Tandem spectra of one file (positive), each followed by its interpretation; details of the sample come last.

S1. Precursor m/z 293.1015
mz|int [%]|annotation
275.200|6|
275.091|32|C15H15O5+ (H2O lost)
258.084|8|
257.080|100|C15H13O4+ (2 H2O lost)
239.070|6|C15H11O3+ (3 H2O lost)
231.101|4|C14H15O3+ (CH2O3 lost)
229.086|23|C14H13O3+ (CH2O2 + H2O lost)
213.091|6|C14H13O2+ (CH4O4 lost)
211.075|4|C14H11O2+ (CH6O4 lost)
201.090|6|C13H13O2+ (C2H4O4 lost)
81.070|5|
Call: Formula C15H16O6, ion [M+H]+. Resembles Altenuene (COc1cc(O)c2c(c1)C1=CC(O)C(O)CC1(C)OC2=O) but not peak for peak; possibly an isomer. Class: Organoheterocyclic compounds > Benzopyrans. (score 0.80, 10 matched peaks). Eluted at 306 s.

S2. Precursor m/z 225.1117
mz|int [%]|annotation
225.111|6|C12H17O4+ (precursor)
184.097|23|
183.101|80|C10H15O3+ (C2H2O lost)
165.091|29|C10H13O2+ (C2H4O2 lost)
139.075|4|C8H11O2+ (C4H6O2 lost)
137.096|4|C9H13O+ (C3H4O3 lost)
124.047|4|
123.044|100|C7H7O2+
111.044|6|C6H7O2+
95.049|5|C6H7O+
Call: C12H17O4+; most likely C12H16O4 as [M+H]+. No structure assigned. Eluted at 307 s.

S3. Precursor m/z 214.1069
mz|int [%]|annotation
214.107|21|C10H16NO4+ (precursor)
196.096|5|C10H14NO3+ (H2O lost)
173.100|5|
172.096|100|C8H14NO3+ (C2H2O lost)
165.091|6|
161.132|4|
95.085|9|C7H11+
86.096|6|C5H12N+
85.065|8|C5H9O+
81.070|5|C6H9+
57.070|12|C4H9+
Call: Composition C10H16NO4+; not identified further. Eluted at 309 s.

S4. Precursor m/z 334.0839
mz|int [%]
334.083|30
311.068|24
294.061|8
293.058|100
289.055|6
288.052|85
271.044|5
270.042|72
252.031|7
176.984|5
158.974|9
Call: Unknown. Eluted at 310 s.

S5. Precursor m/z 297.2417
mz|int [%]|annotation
279.231|86|C18H31O2+ (H2O lost)
261.221|29|C18H29O+ (2 H2O lost)
256.263|73|
243.210|18|C18H27+ (3 H2O lost)
183.138|27|C11H19O2+
163.148|22|C12H19+
153.127|20|C10H17O+
147.116|38|C11H15+
145.101|19|C11H13+
137.132|18|C10H17+
135.116|34|C10H15+
125.096|27|C8H13O+
123.117|23|C9H15+
121.101|47|
119.085|18|C9H11+
109.101|65|C8H13+
107.085|35|C8H11+
99.080|75|C6H11O+
97.101|39|C7H13+
95.085|95|C7H11+
93.070|36|C7H9+
83.085|37|C6H11+
81.070|100|C6H9+
71.085|79|C5H11+
69.070|39|C5H9+
67.054|62|C5H7+
57.070|26|C4H9+
55.054|22|C4H7+
Call: Composition C18H33O3+; not identified further. Eluted at 310 s.

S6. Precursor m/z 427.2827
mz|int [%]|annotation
427.283|100|C27H39O4+ (precursor)
410.275|15|
409.272|85|C27H37O3+ (H2O lost)
391.262|41|C27H35O2+ (2 H2O lost)
367.263|11|C25H35O2+ (C2H4O2 lost)
351.230|22|C24H31O2+ (C3H8O2 lost)
297.220|25|C21H29O+
285.184|47|C19H25O2+
267.174|74|C19H23O+
267.138|15|C18H19O2+
249.164|17|C19H21+
229.158|41|C16H21O+
227.143|11|C16H19O+
209.132|14|C16H17+
171.117|12|C13H15+
145.101|11|C11H13+
143.085|18|C11H11+
123.117|12|C9H15+
123.080|12|C8H11O+
113.060|32|C6H9O2+
109.101|12|C8H13+
102.091|13|
95.085|16|C7H11+
95.049|12|C6H7O+
85.065|45|C5H9O+
81.070|13|C6H9+
69.070|10|C5H9+
67.054|12|C5H7+
Call: Composition C27H39O4+; not identified further. Likely class: Steroids and steroid derivatives. Eluted at 312 s.

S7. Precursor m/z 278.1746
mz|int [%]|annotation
278.174|100|C16H24NO3+ (precursor)
208.096|4|C11H14NO3+ (C5H10 lost)
194.081|1|C10H12NO3+ (C6H12 lost)
182.081|3|C9H12NO3+ (C7H12 lost)
180.065|1|C9H10NO3+ (C7H14 lost)
168.065|2|C8H10NO3+
154.049|6|C7H8NO3+
140.034|16|C6H6NO3+
121.101|1|
109.101|1|C8H13+
97.101|3|C7H13+
95.085|2|C7H11+
93.070|1|C7H9+
81.070|2|C6H9+
69.070|1|C5H9+
67.054|1|C5H7+
55.054|1|C4H7+
Call: Composition C16H24NO3+; not identified further. Eluted at 313 s.

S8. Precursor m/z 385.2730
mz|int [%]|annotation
385.274|32|C25H37O3+ (precursor)
368.265|19|
367.262|100|C25H35O2+ (H2O lost)
357.278|9|C24H37O2+ (CO lost)
349.252|14|C25H33O+ (2 H2O lost)
339.267|37|C24H35O+ (CH2O2 lost)
321.257|14|C24H33+ (CH2O2 + H2O lost)
237.075|32|
193.049|32|
189.127|33|C13H17O+
187.148|9|C14H19+
175.148|14|C13H19+
163.148|13|C12H19+
161.132|53|C12H17+
159.117|8|C12H15+
149.132|11|C11H17+
147.117|16|C11H15+
145.101|10|C11H13+
135.117|26|C10H15+
133.101|14|C10H13+
121.101|15|
119.085|13|C9H11+
109.101|9|C8H13+
107.085|20|C8H11+
105.070|15|C8H9+
95.085|16|C7H11+
93.070|10|C7H9+
81.070|18|C6H9+
Call: Composition C25H37O3+; not identified further. Likely class: Steroids and steroid derivatives. Eluted at 314 s.

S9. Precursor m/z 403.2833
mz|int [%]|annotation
403.285|100|C25H39O4+ (precursor)
385.274|37|C25H37O3+ (H2O lost)
367.262|28|C25H35O2+ (2 H2O lost)
359.148|18|
357.278|37|C24H37O2+ (CH2O2 lost)
344.183|14|
339.267|27|C24H35O+ (CH2O2 + H2O lost)
283.241|14|
189.127|39|
175.148|21|C13H19+
173.132|14|C13H17+
163.148|18|C12H19+
163.075|43|C10H11O2+
161.132|49|C12H17+
159.116|15|C12H15+
149.132|17|C11H17+
147.117|35|C11H15+
135.116|24|C10H15+
135.080|13|C9H11O+
133.101|19|C10H13+
121.101|21|
119.085|16|C9H11+
109.101|15|C8H13+
107.085|40|C8H11+
105.070|18|C8H9+
95.085|24|C7H11+
93.070|16|C7H9+
81.070|41|C6H9+
Call: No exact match. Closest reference: Platanic acid, CC(=O)C1CCC2(C(=O)O)CCC3(C)C(CCC4C5(C)CCC(O)C(C)(C)C5CCC43C)C12 ([M+H]+ 459.3469), shifted by -56.0626 (-C4H8). So [M+H]+ of C25H38O4. The scaffold is a hypothesis. Eluted at 315 s.

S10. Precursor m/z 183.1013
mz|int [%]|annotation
183.101|100|C10H15O3+ (precursor)
167.070|1|C9H11O3+ (CH4 lost)
166.094|1|
165.091|13|C10H13O2+ (H2O lost)
147.080|2|C10H11O+ (2 H2O lost)
141.054|1|C7H9O3+ (C3H6 lost)
139.075|3|C8H11O2+ (C2H4O lost)
137.096|2|C9H13O+ (CH2O2 lost)
125.059|2|C7H9O2+ (C3H6O lost)
124.047|1|
123.080|3|C8H11O+ (C2H4O2 lost)
123.044|13|C7H7O2+ (C3H8O lost)
119.085|3|C9H11+ (CH2O2 + H2O lost)
111.044|13|C6H7O2+ (C4H8O lost)
109.101|1|C8H13+ (C2H2O3 lost)
97.065|1|C6H9O+ (C4H6O2 lost)
95.085|2|C7H11+ (C3H4O3 lost)
95.049|2|C6H7O+ (C4H8O2 lost)
93.070|2|C7H9+ (C3H6O3 lost)
93.033|2|C6H5O+ (C4H10O2 lost)
91.054|1|C7H7+ (C3H8O3 lost)
83.049|2|C5H7O+
81.070|1|C6H9+
81.033|1|C5H5O+
73.065|1|C4H9O+
67.054|2|C5H7+
55.054|4|C4H7+
55.018|1|C3H3O+
Call: Composition C10H15O3+; not identified further. Eluted at 316 s.

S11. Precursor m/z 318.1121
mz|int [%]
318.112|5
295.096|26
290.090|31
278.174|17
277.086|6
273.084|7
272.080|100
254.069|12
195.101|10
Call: Unknown. Eluted at 316 s.

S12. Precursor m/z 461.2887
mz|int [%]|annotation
461.289|25|C27H41O6+ (precursor)
444.281|8|
443.278|49|C27H39O5+ (H2O lost)
442.265|5|
425.266|11|C27H37O4+ (2 H2O lost)
407.256|9|C27H35O3+ (3 H2O lost)
385.236|15|C24H33O4+ (C3H8O2 lost)
313.215|6|C21H29O2+
302.182|9|
301.179|79|C19H25O3+
285.184|5|C19H25O2+
284.172|10|
283.169|100|C19H23O2+
265.158|16|
237.163|5|C18H21+
223.148|11|C17H19+
210.140|6|
183.117|6|C14H15+
173.096|5|C12H13O+
169.101|5|C13H13+
161.096|5|C11H13O+
123.080|5|C8H11O+
113.059|29|C6H9O2+
107.085|5|C8H11+
95.085|6|C7H11+
95.049|9|C6H7O+
85.065|33|C5H9O+
67.054|8|C5H7+
Call: Composition C27H41O6+; not identified further. Eluted at 316 s.

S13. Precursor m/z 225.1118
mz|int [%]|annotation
225.111|6|C12H17O4+ (precursor)
184.097|31|
183.101|100|C10H15O3+ (C2H2O lost)
165.091|29|C10H13O2+ (C2H4O2 lost)
139.075|6|C8H11O2+ (C4H6O2 lost)
137.096|5|C9H13O+ (C3H4O3 lost)
124.047|4|
123.044|96|C7H7O2+
111.044|8|C6H7O2+
95.049|5|C6H7O+
Call: C12H17O4+; most likely C12H16O4 as [M+H]+. No structure assigned. Eluted at 317 s.

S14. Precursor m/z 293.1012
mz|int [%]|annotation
275.200|6|
275.091|33|C15H15O5+ (H2O lost)
258.084|7|
257.080|100|C15H13O4+ (2 H2O lost)
239.070|7|C15H11O3+ (3 H2O lost)
233.116|6|
231.101|4|C14H15O3+ (CH2O3 lost)
229.086|21|C14H13O3+ (CH2O2 + H2O lost)
213.091|5|C14H13O2+ (CH4O4 lost)
201.091|8|C13H13O2+ (C2H4O4 lost)
139.039|8|
Call: Level 3: C15H16O6 | [M+H]+ | Altenuene or isomer | COc1cc(O)c2c(c1)C1=CC(O)C(O)CC1(C)OC2=O. Compound class: Benzopyrans. Eluted at 318 s.

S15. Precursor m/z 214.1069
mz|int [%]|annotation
214.107|23|C10H16NO4+ (precursor)
196.096|5|C10H14NO3+ (H2O lost)
173.100|4|
172.169|6|
172.096|100|C8H14NO3+ (C2H2O lost)
86.096|7|C5H12N+
85.065|7|C5H9O+
57.070|11|C4H9+
Call: Composition C10H16NO4+; not identified further. Eluted at 320 s.

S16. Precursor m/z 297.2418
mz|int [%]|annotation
279.231|84|C18H31O2+ (H2O lost)
261.221|31|C18H29O+ (2 H2O lost)
256.263|64|
243.210|16|C18H27+ (3 H2O lost)
183.137|22|C11H19O2+
163.148|21|C12H19+
153.127|22|C10H17O+
149.132|17|C11H17+
147.117|38|C11H15+
137.133|16|C10H17+
135.117|36|C10H15+
133.065|35|C9H9O+
125.096|24|C8H13O+
123.116|21|C9H15+
121.101|46|
109.101|55|C8H13+
107.085|32|C8H11+
99.080|62|C6H11O+
97.101|35|C7H13+
95.085|89|C7H11+
93.070|29|C7H9+
83.085|38|C6H11+
81.070|100|C6H9+
79.054|17|C6H7+
71.085|83|C5H11+
69.070|38|C5H9+
67.054|52|C5H7+
57.070|26|C4H9+
Call: Composition C18H33O3+; not identified further. Eluted at 323 s.

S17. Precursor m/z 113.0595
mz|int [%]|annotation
113.059|100|C6H9O2+ (precursor)
96.081|11|
79.054|5|
70.065|5|
70.029|4|
69.070|4|C5H9+ (CO2 lost)
69.033|69|C4H5O+ (C2H4O lost)
68.049|3|
67.054|4|C5H7+ (CH2O2 lost)
Call: Composition C6H9O2+; not identified further. Possibly formed in the source. Eluted at 323 s.

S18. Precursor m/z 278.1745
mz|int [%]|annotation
278.174|100|C16H24NO3+ (precursor)
259.205|2|
241.194|1|
217.195|2|
208.096|4|C11H14NO3+ (C5H10 lost)
207.138|2|C13H19O2+ (C3H5NO lost)
182.081|3|C9H12NO3+ (C7H12 lost)
168.065|2|C8H10NO3+
154.049|5|C7H8NO3+
149.132|2|C11H17+
147.116|2|C11H15+
140.034|15|C6H6NO3+
135.117|1|C10H15+
133.101|2|C10H13+
123.117|1|C9H15+
121.101|2|
119.085|2|C9H11+
109.101|2|C8H13+
107.085|2|C8H11+
105.070|1|C8H9+
97.101|3|C7H13+
95.085|3|C7H11+
93.070|3|C7H9+
81.070|4|C6H9+
79.054|1|C6H7+
70.065|3|C4H8N+
69.070|2|C5H9+
67.054|3|C5H7+
Call: C16H24NO3+; most likely C16H23NO3 as [M+H]+. No structure assigned. Eluted at 324 s.
Structure candidates for C16H23NO3 [M+H]+, most likely first: Cordypyridone B, C=CC1(C)CC(C)CC(C)C1c1c(O)ccn(O)c1=O (0.17); CC1CC(C)C2c3c(ccn(O)c3=O)OC(C)C2(C)C1 (0.08); Asperpyridone A, COn1ccc2c(c1=O)C1C(C)CC(C)CC1C(C)O2 (0.04); Hypocrellutin A, CC1CC(C)C2c3c(ccn(O)c3=O)OC(C)(C1)C2C (0.04); Methyl pyridoxatin, C=CC1CC(C)CC(C)C1c1c(O)ccn(OC)c1=O (0.03); something else (0.64)

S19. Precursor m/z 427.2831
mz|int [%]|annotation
427.283|41|C27H39O4+ (precursor)
409.272|12|C27H37O3+ (H2O lost)
391.262|8|C27H35O2+ (2 H2O lost)
313.216|7|C21H29O2+
286.188|13|
285.184|100|C19H25O2+
267.174|21|C19H23O+
249.163|11|C19H21+
225.163|5|C17H21+
191.106|5|C12H15O2+
185.132|4|C14H17+
171.116|10|C13H15+
169.101|5|C13H13+
143.085|27|C11H11+
115.075|4|C6H11O2+
113.059|13|C6H9O2+
85.065|23|C5H9O+
69.070|5|C5H9+
67.054|5|C5H7+
Call: Composition C27H39O4+; not identified further. Eluted at 324 s.

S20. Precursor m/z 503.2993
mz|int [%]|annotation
503.297|19|C29H43O7+ (precursor)
485.289|32|C29H41O6+ (H2O lost)
467.281|6|
427.244|7|
425.267|20|C27H37O4+ (C2H6O3 lost)
407.257|11|C27H35O3+ (C2H8O4 lost)
343.190|7|C21H27O4+
311.200|7|C21H27O2+
301.179|9|C19H25O3+
284.173|11|
283.169|100|C19H23O2+
265.158|36|C19H21O+
253.158|33|C18H21O+
245.153|6|C16H21O2+
237.164|10|C18H21+
223.148|27|C17H19+
211.148|15|C16H19+
210.140|16|C16H18+•
195.116|7|C15H15+
191.106|7|C12H15O2+
185.132|6|C14H17+
173.096|7|C12H13O+
123.080|6|C8H11O+
113.059|17|C6H9O2+
97.065|8|C6H9O+
95.049|15|C6H7O+
85.065|13|C5H9O+
67.054|8|C5H7+
Call: Composition C29H43O7+; not identified further. Eluted at 326 s.

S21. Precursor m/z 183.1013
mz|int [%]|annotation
183.101|100|C10H15O3+ (precursor)
167.070|1|C9H11O3+ (CH4 lost)
166.097|1|
165.091|13|C10H13O2+ (H2O lost)
147.080|2|C10H11O+ (2 H2O lost)
141.054|1|C7H9O3+ (C3H6 lost)
139.075|2|C8H11O2+ (C2H4O lost)
137.096|2|C9H13O+ (CH2O2 lost)
125.059|3|C7H9O2+ (C3H6O lost)
123.080|3|C8H11O+ (C2H4O2 lost)
123.044|13|C7H7O2+ (C3H8O lost)
119.085|3|C9H11+ (CH2O2 + H2O lost)
111.044|14|C6H7O2+ (C4H8O lost)
109.101|1|C8H13+ (C2H2O3 lost)
105.070|1|C8H9+ (C2H6O3 lost)
97.065|1|C6H9O+ (C4H6O2 lost)
95.085|3|C7H11+ (C3H4O3 lost)
95.049|2|C6H7O+ (C4H8O2 lost)
93.070|2|C7H9+ (C3H6O3 lost)
93.033|2|C6H5O+ (C4H10O2 lost)
91.054|1|C7H7+ (C3H8O3 lost)
83.049|3|C5H7O+
81.070|1|C6H9+
79.054|1|C6H7+
73.065|1|C4H9O+
67.054|2|C5H7+
55.054|4|C4H7+
55.018|1|C3H3O+
Call: C10H15O3+; most likely C10H14O3 as [M+H]+. No structure assigned. Eluted at 326 s.

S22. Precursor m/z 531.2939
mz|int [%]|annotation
531.287|5|
513.284|13|C30H41O7+ (H2O lost)
410.276|7|
409.273|47|C27H37O3+
286.188|11|
285.184|100|C19H25O2+
267.174|19|C19H23O+
249.163|11|C19H21+
229.123|5|
225.163|21|C17H21+
203.106|5|C13H15O2+
197.132|5|C15H17+
191.106|43|C12H15O2+
185.132|9|C14H17+
173.096|10|C12H13O+
171.116|7|C13H15+
161.096|20|C11H13O+
157.101|5|C12H13+
143.085|8|C11H11+
142.026|7|
113.059|11|C6H9O2+
107.085|12|C8H11+
99.044|6|C5H7O2+
97.065|6|C6H9O+
95.085|5|C7H11+
95.049|22|C6H7O+
81.070|6|C6H9+
67.054|6|C5H7+
Call: Composition C30H43O8+; not identified further. Eluted at 327 s.

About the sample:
Organism: Alternaria
Instrument: Q Exactive
This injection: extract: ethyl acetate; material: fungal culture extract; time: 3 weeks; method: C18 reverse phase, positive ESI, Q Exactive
Title: Chemical and Genetic Fungal Diversity
